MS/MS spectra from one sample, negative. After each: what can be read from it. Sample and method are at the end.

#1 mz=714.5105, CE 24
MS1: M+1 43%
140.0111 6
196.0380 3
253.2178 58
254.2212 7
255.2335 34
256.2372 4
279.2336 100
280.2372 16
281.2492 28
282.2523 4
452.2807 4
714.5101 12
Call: Lipid: PE 34:2 (C39H74NO8P, [M-H]-). Sum composition; the individual chains are not resolved. It comes off at 779 s.
Fragment ions: m/z 714.5101 C39H73NO8P- (precursor); m/z 281.2492 C18H33O2-; m/z 279.2336 C18H31O2-; m/z 255.2335 C16H31O2-; m/z 253.2178 C16H29O2-

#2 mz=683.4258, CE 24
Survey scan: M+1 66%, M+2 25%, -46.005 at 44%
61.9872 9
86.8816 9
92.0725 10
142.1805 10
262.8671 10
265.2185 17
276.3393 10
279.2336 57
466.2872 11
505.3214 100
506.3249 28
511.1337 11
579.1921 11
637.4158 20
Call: No annotation. It comes off at 797 s.

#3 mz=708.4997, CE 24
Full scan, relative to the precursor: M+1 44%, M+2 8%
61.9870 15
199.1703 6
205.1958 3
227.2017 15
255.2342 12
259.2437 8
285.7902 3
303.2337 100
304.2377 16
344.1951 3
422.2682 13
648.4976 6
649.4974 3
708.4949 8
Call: Ion formula C40H71NO7P-; adduct and structure open. Class: Glycerophospholipids. It comes off at 764 s.
Fragment ions: m/z 708.4949 C40H71NO7P- (precursor); m/z 422.2682 C20H41NO6P-; m/z 303.2337 C20H31O2-; m/z 259.2437 C19H31-; m/z 255.2342 C16H31O2-; m/z 227.2017 C14H27O2-; m/z 199.1703 C12H23O2-

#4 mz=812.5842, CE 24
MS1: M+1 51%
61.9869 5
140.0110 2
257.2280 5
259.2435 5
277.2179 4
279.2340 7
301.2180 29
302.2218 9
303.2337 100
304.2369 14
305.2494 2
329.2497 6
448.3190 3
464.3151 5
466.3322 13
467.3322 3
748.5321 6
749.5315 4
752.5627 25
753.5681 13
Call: Likely formula C44H82NO7P ([M+HCOO]-, ion C45H83NO9P-). Class: Glycerophospholipids. It comes off at 806 s.
Fragment ions: m/z 753.5681 C43H80NO7P-•; m/z 752.5627 C43H79NO7P- loss of C2H4O2; m/z 748.5321 C43H75NO7P- loss of C2H8O2; m/z 466.3322 C23H49NO6P-; m/z 464.3151 C23H47NO6P-; m/z 329.2497 C22H33O2-; m/z 303.2337 C20H31O2-; m/z 301.2180 C20H29O2-; m/z 279.2340 C18H31O2-; m/z 259.2435 C19H31-; m/z 257.2280 C19H29-

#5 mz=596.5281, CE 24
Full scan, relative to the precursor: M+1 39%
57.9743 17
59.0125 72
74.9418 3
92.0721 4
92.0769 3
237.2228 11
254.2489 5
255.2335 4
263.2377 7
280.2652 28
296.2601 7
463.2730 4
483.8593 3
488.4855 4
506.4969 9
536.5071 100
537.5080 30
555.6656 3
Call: Ion formula C36H70NO5-; adduct and structure open. Class: Sphingolipids. It comes off at 808 s.
Fragment ions: m/z 536.5071 C34H66NO3- loss of C2H4O2; m/z 296.2601 C18H34NO2-; m/z 280.2652 C18H34NO-; m/z 263.2377 C18H31O-; m/z 255.2335 C16H31O2-; m/z 254.2489 C16H32NO-; m/z 237.2228 C16H29O-; m/z 92.0721 C3H10NO2-

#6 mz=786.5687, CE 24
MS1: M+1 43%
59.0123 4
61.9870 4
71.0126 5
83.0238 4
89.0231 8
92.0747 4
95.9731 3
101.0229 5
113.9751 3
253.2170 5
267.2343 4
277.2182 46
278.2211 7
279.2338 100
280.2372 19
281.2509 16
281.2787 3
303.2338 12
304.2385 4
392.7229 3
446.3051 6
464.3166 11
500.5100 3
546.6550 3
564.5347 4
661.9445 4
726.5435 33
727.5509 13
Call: Likely formula C42H80NO7P ([M+HCOO]-, ion C43H81NO9P-). Class: Glycerophospholipids. It comes off at 805 s.
Fragment ions: m/z 464.3166 C23H47NO6P-; m/z 446.3051 C23H45NO5P-; m/z 303.2338 C20H31O2-; m/z 279.2338 C18H31O2-; m/z 277.2182 C18H29O2-; m/z 253.2170 C16H29O2-

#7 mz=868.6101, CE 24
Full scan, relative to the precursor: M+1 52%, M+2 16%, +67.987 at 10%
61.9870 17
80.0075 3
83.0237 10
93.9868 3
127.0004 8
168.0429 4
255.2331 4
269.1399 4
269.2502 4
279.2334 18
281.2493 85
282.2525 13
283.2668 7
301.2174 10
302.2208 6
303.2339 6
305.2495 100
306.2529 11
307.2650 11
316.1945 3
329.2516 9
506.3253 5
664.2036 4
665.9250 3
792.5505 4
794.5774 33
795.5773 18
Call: Ion formula C48H87NO10P-; adduct and structure open. Class: Glycerophospholipids. It comes off at 786 s.
Fragment ions: m/z 506.3253 C25H49NO7P-; m/z 307.2650 C20H35O2-; m/z 305.2495 C20H33O2-; m/z 303.2339 C20H31O2-; m/z 301.2174 C20H29O2-; m/z 281.2493 C18H33O2-; m/z 279.2334 C18H31O2-

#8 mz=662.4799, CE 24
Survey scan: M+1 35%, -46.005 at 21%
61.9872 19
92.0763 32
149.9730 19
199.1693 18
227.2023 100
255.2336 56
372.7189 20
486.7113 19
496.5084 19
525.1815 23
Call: Ion formula C35H69NO8P-; adduct and structure open. Class: Glycerophospholipids. It comes off at 773 s.
Fragment ions: m/z 255.2336 C16H31O2-; m/z 227.2023 C14H27O2-

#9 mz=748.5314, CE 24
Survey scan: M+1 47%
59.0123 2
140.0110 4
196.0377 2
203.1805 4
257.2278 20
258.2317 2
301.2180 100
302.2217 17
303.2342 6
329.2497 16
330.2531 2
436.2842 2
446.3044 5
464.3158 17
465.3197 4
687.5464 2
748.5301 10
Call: Ion formula C43H75NO7P-; adduct and structure open. Class: Glycerophospholipids. It comes off at 807 s.
Fragment ions: m/z 748.5301 C43H75NO7P- (precursor); m/z 464.3158 C23H47NO6P-; m/z 446.3044 C23H45NO5P-; m/z 329.2497 C22H33O2-; m/z 303.2342 C20H31O2-; m/z 301.2180 C20H29O2-; m/z 257.2278 C19H29-; m/z 203.1805 C15H23-

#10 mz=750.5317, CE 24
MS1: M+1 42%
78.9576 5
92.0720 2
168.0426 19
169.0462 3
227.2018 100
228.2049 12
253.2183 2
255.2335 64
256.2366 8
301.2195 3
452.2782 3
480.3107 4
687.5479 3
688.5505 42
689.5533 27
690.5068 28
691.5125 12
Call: phosphatidylcholine; PC 14:0_16:0; C38H76NO8P; [M+HCOO]-. It comes off at 771 s.
Fragment ions: m/z 255.2335 C16H31O2-; m/z 227.2018 C14H27O2-; m/z 168.0426 C4H11NO4P-

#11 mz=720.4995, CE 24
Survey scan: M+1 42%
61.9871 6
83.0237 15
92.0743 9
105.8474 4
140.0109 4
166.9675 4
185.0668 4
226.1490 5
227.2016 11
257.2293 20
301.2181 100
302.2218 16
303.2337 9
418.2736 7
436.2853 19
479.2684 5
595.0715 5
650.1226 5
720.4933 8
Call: Likely formula C41H72NO7P ([M-H]-, ion C41H71NO7P-). Class: Glycerophospholipids. It comes off at 795 s.
Fragment ions: m/z 720.4933 C41H71NO7P- (precursor); m/z 436.2853 C21H43NO6P-; m/z 418.2736 C21H41NO5P-; m/z 303.2337 C20H31O2-; m/z 301.2181 C20H29O2-; m/z 227.2016 C14H27O2-

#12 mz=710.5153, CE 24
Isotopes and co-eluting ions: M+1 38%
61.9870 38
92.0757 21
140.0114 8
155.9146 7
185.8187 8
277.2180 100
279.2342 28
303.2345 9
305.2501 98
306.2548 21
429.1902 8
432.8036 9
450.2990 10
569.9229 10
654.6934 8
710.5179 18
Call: Ion formula C40H73NO7P-; adduct and structure open. Class: Glycerophospholipids. It comes off at 794 s.
Fragment ions: m/z 710.5179 C40H73NO7P- (precursor); m/z 450.2990 C22H45NO6P-; m/z 305.2501 C20H33O2-; m/z 303.2345 C20H31O2-; m/z 279.2342 C18H31O2-; m/z 277.2180 C18H29O2-; m/z 140.0114 C2H7NO4P-

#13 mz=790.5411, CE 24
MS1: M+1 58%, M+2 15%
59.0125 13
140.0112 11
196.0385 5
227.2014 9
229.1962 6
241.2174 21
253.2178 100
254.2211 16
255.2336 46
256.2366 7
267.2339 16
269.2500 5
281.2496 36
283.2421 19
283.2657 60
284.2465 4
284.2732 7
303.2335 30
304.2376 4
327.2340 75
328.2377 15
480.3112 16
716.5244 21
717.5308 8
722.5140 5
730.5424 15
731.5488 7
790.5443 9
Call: Level 3: PE 18:0_22:6 | C45H78NO8P | [M-H]-. It comes off at 790 s.
Fragment ions: m/z 790.5443 C45H77NO8P- (precursor); m/z 722.5140 C41H73NO7P- loss of C4H4O; m/z 480.3112 C23H47NO7P-; m/z 327.2340 C22H31O2-; m/z 303.2335 C20H31O2-; m/z 283.2657 C18H35O2-; m/z 281.2496 C18H33O2-; m/z 269.2500 C17H33O2-; m/z 267.2339 C17H31O2-; m/z 255.2336 C16H31O2-; m/z 253.2178 C16H29O2-; m/z 241.2174 C15H29O2-; m/z 229.1962 C17H25-; m/z 227.2014 C14H27O2-; m/z 196.0385 C5H11NO5P-; m/z 140.0112 C2H7NO4P-

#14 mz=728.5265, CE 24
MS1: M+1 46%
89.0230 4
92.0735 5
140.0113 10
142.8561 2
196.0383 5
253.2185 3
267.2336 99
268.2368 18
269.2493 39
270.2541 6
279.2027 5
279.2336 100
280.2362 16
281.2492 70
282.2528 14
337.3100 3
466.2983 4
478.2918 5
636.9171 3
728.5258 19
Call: [M-H]- of PE 35:2, C40H76NO8P (rule-based lipid annotation). It comes off at 808 s.
Fragment ions: m/z 728.5258 C40H75NO8P- (precursor); m/z 281.2492 C18H33O2-; m/z 279.2336 C18H31O2-; m/z 269.2493 C17H33O2-; m/z 267.2336 C17H31O2-; m/z 196.0383 C5H11NO5P-; m/z 140.0113 C2H7NO4P-

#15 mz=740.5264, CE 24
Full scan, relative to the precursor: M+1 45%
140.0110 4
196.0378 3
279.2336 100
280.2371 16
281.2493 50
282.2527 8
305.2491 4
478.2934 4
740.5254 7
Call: phosphatidylethanolamine; PE 18:1_18:2; C41H76NO8P; [M-H]-. It comes off at 784 s.
Fragment ions: m/z 740.5254 C41H75NO8P- (precursor); m/z 305.2491 C20H33O2-; m/z 281.2493 C18H33O2-; m/z 279.2336 C18H31O2-

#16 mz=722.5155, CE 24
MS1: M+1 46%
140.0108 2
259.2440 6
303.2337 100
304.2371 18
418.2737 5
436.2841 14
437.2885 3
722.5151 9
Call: Ion formula C41H73NO7P-; adduct and structure open. Class: Glycerophospholipids. It comes off at 794 s.
Fragment ions: m/z 722.5151 C41H73NO7P- (precursor); m/z 436.2841 C21H43NO6P-; m/z 418.2737 C21H41NO5P-; m/z 303.2337 C20H31O2-; m/z 259.2440 C19H31-

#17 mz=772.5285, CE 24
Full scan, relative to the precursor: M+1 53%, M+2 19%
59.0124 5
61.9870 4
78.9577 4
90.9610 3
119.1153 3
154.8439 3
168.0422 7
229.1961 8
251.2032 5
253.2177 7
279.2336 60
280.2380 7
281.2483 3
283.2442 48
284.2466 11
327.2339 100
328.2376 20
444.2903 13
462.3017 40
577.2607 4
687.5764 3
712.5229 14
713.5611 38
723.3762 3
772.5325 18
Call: Tentative: PE O-40:8 (C45H76NO7P, [M-H]-). Sum composition; the individual chains are not resolved. Belongs to ether phosphatidylethanolamine. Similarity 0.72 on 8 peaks. It comes off at 776 s.
Fragment ions: m/z 772.5325 C45H75NO7P- (precursor); m/z 462.3017 C30H40NO3-; m/z 444.2903 C23H43NO5P-; m/z 327.2339 C22H31O2-; m/z 283.2442 C21H31-; m/z 281.2483 C18H33O2-; m/z 253.2177 C16H29O2-; m/z 229.1961 C17H25-

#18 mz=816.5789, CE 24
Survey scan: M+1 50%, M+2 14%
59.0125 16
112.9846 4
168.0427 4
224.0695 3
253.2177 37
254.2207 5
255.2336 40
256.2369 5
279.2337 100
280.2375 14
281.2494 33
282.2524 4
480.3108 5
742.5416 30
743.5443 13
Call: PC 34:2, C42H80NO8P, [M+CH3COO]-; phosphatidylcholine by its class-specific fragments. It comes off at 774 s.
Fragment ions: m/z 742.5416 C41H77NO8P- loss of C3H6O2; m/z 480.3108 C23H47NO7P-; m/z 281.2494 C18H33O2-; m/z 279.2337 C18H31O2-; m/z 255.2336 C16H31O2-; m/z 253.2177 C16H29O2-

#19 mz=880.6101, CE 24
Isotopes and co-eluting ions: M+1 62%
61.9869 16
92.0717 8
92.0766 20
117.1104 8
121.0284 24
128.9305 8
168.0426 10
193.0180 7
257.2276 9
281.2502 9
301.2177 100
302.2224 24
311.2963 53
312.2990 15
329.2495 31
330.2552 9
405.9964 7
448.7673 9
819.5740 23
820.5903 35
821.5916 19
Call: Lipid: PC 20:0_20:5 (C48H86NO8P, [M+HCOO]-). Chain lengths come from the fragments; sn-positions and double-bond positions are open. It comes off at 775 s.
Fragment ions: m/z 820.5903 C47H83NO8P- loss of C2H4O2; m/z 329.2495 C22H33O2-; m/z 311.2963 C20H39O2-; m/z 301.2177 C20H29O2-; m/z 257.2276 C19H29-; m/z 168.0426 C4H11NO4P-; m/z 92.0717 C3H10NO2-

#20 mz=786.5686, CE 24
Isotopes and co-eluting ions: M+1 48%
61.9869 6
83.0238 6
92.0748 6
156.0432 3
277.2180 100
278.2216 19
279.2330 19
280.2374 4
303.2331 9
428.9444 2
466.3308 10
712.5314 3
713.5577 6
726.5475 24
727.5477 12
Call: Likely formula C42H80NO7P ([M+HCOO]-, ion C43H81NO9P-). Class: Glycerophospholipids. It comes off at 783 s.
Fragment ions: m/z 726.5475 C41H77NO7P- loss of C2H4O2; m/z 466.3308 C23H49NO6P-; m/z 303.2331 C20H31O2-; m/z 279.2330 C18H31O2-; m/z 277.2180 C18H29O2-

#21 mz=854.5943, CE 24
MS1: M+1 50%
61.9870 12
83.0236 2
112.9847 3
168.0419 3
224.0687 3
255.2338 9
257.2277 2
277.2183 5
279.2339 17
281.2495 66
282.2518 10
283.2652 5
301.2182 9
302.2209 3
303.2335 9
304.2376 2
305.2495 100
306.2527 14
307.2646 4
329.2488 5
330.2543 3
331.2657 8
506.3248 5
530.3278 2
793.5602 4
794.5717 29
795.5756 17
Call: Level 3: PC 18:1_20:3 | C46H84NO8P | [M+HCOO]-. It comes off at 788 s.
Fragment ions: m/z 794.5717 C45H81NO8P- loss of C2H4O2; m/z 506.3248 C25H49NO7P-; m/z 331.2657 C22H35O2-; m/z 329.2488 C22H33O2-; m/z 305.2495 C20H33O2-; m/z 303.2335 C20H31O2-; m/z 301.2182 C20H29O2-; m/z 283.2652 C18H35O2-; m/z 281.2495 C18H33O2-; m/z 279.2339 C18H31O2-; m/z 277.2183 C18H29O2-; m/z 255.2338 C16H31O2-

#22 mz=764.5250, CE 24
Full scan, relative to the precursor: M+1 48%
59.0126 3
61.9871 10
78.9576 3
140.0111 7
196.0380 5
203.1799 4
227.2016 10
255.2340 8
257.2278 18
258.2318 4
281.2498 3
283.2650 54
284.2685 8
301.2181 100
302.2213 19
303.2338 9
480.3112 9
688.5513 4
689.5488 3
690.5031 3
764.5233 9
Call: Level 3: PE 18:0_20:5 | C43H76NO8P | [M-H]-. It comes off at 773 s.
Fragment ions: m/z 764.5233 C43H75NO8P- (precursor); m/z 480.3112 C23H47NO7P-; m/z 303.2338 C20H31O2-; m/z 301.2181 C20H29O2-; m/z 283.2650 C18H35O2-; m/z 257.2278 C19H29-; m/z 255.2340 C16H31O2-; m/z 227.2016 C14H27O2-; m/z 196.0380 C5H11NO5P-

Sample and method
Sample origin: Homo sapiens
Acquired on: Thermo Q Exactive Orbitrap
Genotype: IFITM3 overexpression
Material: cultured cells
Strain: THP1
This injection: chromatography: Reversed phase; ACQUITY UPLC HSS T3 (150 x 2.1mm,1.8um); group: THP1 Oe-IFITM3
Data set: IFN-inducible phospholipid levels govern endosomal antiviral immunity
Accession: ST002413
